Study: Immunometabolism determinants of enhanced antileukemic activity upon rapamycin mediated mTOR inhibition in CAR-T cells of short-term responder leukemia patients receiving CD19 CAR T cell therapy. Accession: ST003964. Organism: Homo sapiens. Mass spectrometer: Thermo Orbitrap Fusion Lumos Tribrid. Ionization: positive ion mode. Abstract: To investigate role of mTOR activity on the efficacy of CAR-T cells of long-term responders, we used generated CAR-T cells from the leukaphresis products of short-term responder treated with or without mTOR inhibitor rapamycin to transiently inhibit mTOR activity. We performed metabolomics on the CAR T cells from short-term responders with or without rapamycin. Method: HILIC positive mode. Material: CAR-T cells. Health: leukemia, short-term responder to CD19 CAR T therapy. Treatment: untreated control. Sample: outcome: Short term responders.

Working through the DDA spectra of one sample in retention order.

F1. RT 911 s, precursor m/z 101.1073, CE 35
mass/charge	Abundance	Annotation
59.0602	100	C2H7N2+ (C3H6 lost)
42.0337	43	C2H4N+ (C3H9N lost)
43.0177	24
56.0493	14	C3H6N+ (C2H7N lost)
44.0493	13	C2H6N+ (C3H7N lost)
60.0442	12
58.0649	12	C3H8N+ (C2H5N lost)
72.0806	10	C4H10N+ (CH3N lost)
55.0541	9	C4H7+ (CH6N2 lost)
57.0446	6	C2H5N2+ (C3H8 lost)
101.1071	4	C5H13N2+ precursor
84.0806	4
58.0524	4
84.0442	3
Which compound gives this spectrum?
Ion C5H13N2+, likely [M+H]+ of C5H12N2; structure open. Confidence 0.99.

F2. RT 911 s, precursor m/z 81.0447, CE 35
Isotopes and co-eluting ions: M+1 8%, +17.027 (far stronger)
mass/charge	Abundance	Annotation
40.0180	100	C2H2N+ (C2H3N lost)
54.0336	55	C3H4N+ (HCN lost)
81.0445	20	C4H5N2+ precursor
79.0540	5
41.0384	4
Which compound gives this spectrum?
Ion formula C4H5N2+; adduct and structure open. Confidence 1.00.

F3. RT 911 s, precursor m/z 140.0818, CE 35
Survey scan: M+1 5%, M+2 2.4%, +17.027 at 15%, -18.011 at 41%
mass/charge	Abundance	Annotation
42.0337	100	C2H4N+ (C4H6N2O lost)
56.0493	88	C3H6N+ (C3H4N2O lost)
44.0493	86	C2H6N+ (C4H4N2O lost)
83.0601	53	C4H7N2+ (C2H3NO lost)
86.0836	52
59.0601	49	C2H7N2+ (C4H3NO lost)
72.0805	42	C4H10N+ (C2N2O lost)
55.0540	42	C4H7+ (C2H3N3O lost)
97.0757	39	C5H9N2+ (HNCO lost)
84.0805	36	C5H10N+ (CN2O lost)
58.0649	30	C3H8N+ (C3H2N2O lost)
70.0649	29	C4H8N+ (C2H2N2O lost)
60.0442	29	C2H6NO+ (C4H4N2 lost)
72.0680	28
99.0913	25
85.0758	24	C4H9N2+ (C2HNO lost)
58.0286	23	C2H4NO+ (C4H6N2 lost)
68.0493	23	C4H6N+ (C2H4N2O lost)
43.0177	22	C2H3O+ (C4H7N3 lost)
101.0706	22	C4H9N2O+ (C2HN lost)
125.1069	21
57.0445	20	C2H5N2+ (C4H5NO lost)
84.0443	20	C4H6NO+ (C2H4N2 lost)
58.0524	20
82.0649	20	C5H8N+ (CH2N2O lost)
112.0868	17	C5H10N3+ (CO lost)
54.0337	15	C3H4N+ (C3H6N2O lost)
41.0385	15	C3H5+ (C3H5N3O lost)
74.0597	13	C3H8NO+ (C3H2N2 lost)
99.0552	12	C4H7N2O+ (C2H3N lost)
81.0443	11	C4H5N2+ (C2H5NO lost)
115.0864	10
111.0916	9
86.0599	9	C4H8NO+ (C2H2N2 lost)
100.0503	9	C3H6N3O+ (C3H4 lost)
72.0442	9	C3H6NO+ (C3H4N2 lost)
Identity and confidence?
Ion formula probably C6H10N3O+. Confidence 0.88.
